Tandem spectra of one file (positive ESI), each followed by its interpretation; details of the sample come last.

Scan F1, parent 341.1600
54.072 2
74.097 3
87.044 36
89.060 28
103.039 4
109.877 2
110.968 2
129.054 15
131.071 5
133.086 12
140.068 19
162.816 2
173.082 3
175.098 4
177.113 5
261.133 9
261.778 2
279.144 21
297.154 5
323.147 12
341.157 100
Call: Best formula C17H24O7 as [M+H]+; not identified further. Eluted at 87 s.
Assigned peaks: m/z 87.044 C4H7O2+; m/z 89.060 C4H9O2+; m/z 103.039 C4H7O3+; m/z 129.054 C6H9O3+; m/z 131.071 C6H11O3+; m/z 133.086 C6H13O3+; m/z 173.082 C8H13O4+; m/z 175.098 C8H15O4+; m/z 177.113 C8H17O4+; m/z 261.133 C12H21O6+ (loss of C5H4O); m/z 341.157 precursor

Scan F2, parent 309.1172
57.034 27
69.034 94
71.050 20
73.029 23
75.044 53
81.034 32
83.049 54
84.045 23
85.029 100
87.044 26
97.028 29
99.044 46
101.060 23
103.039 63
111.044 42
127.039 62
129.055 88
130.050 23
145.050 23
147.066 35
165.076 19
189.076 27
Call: The ion is C12H21O9+. Eluted at 22 s.
Assigned peaks: m/z 57.034 C3H5O+; m/z 69.034 C4H5O+; m/z 71.050 C4H7O+; m/z 73.029 C3H5O2+; m/z 75.044 C3H7O2+; m/z 81.034 C5H5O+; m/z 83.049 C5H7O+; m/z 85.029 C4H5O2+; m/z 87.044 C4H7O2+; m/z 97.028 C5H5O2+; m/z 99.044 C5H7O2+; m/z 101.060 C5H9O2+; m/z 103.039 C4H7O3+; m/z 111.044 C6H7O2+; m/z 127.039 C6H7O3+; m/z 129.055 C6H9O3+; m/z 145.050 C6H9O4+; m/z 147.066 C6H11O4+; m/z 165.076 C6H13O5+; m/z 189.076 C8H13O5+

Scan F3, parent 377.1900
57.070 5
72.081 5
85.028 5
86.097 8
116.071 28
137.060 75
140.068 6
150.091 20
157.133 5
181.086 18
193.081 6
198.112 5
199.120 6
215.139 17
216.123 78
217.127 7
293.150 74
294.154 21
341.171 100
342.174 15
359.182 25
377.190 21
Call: Likely formula C16H28N2O8 ([M+H]+, ion C16H29N2O8+). Likely class: Carboxylic acids and derivatives. Eluted at 42 s.
Assigned peaks: m/z 57.070 C4H9+; m/z 72.081 C4H10N+; m/z 85.028 C4H5O2+; m/z 86.097 C5H12N+; m/z 116.071 C5H10NO2+; m/z 137.060 C8H9O2+; m/z 150.091 C9H12NO+; m/z 157.133 C8H17N2O+; m/z 181.086 C10H13O3+; m/z 193.081 C6H13N2O5+; m/z 198.112 C10H16NO3+; m/z 215.139 C10H19N2O3+; m/z 216.123 C10H18NO4+; m/z 293.150 C15H21N2O4+ (loss of CH8O4); m/z 341.171 C16H25N2O6+ (loss of 2 H2O); m/z 359.182 C16H27N2O7+ (loss of H2O); m/z 377.190 precursor

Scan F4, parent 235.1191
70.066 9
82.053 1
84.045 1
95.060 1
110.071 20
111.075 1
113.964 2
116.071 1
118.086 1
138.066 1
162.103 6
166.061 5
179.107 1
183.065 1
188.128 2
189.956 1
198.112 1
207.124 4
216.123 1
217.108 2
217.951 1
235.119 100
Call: [M+H]+ of C11H14N4O2. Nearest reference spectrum Cyclo(his-pro), O=C1NC(Cc2cnc[nH]2)C(=O)N2CCCC12; the fit is partial, so an isomer is as likely. (Organic acids and derivatives / Carboxylic acids and derivatives). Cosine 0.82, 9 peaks. Eluted at 23 s.
Assigned peaks: m/z 70.066 C4H8N+; m/z 110.071 C5H8N3+; m/z 138.066 C6H8N3O+ (loss of C5H7NO); m/z 162.103 C9H12N3+ (loss of C2H3NO2); m/z 166.061 C7H8N3O2+ (loss of C4H7N); m/z 207.124 C10H15N4O+ (loss of CO); m/z 217.108 C11H13N4O+ (loss of H2O); m/z 235.119 precursor

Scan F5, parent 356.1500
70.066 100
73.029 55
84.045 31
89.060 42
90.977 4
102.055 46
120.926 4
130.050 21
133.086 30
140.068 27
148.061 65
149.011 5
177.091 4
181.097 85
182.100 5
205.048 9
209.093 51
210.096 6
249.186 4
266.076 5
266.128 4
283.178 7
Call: The ion is C20H22NO5+. This ion alone may not settle the call. Eluted at 35 s.
Assigned peaks: m/z 70.066 C4H8N+; m/z 73.029 C3H5O2+; m/z 84.045 C4H6NO+; m/z 102.055 C4H8NO2+; m/z 130.050 C5H8NO3+; m/z 148.061 C5H10NO4+

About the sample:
Species: Homo sapiens
MS platform: Q Exactive
Time: day 14
Extract: ethanol-water (9:1)
Material: feces
Method: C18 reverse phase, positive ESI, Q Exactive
Keywords: SEED, untargeted metabolomics, fecal
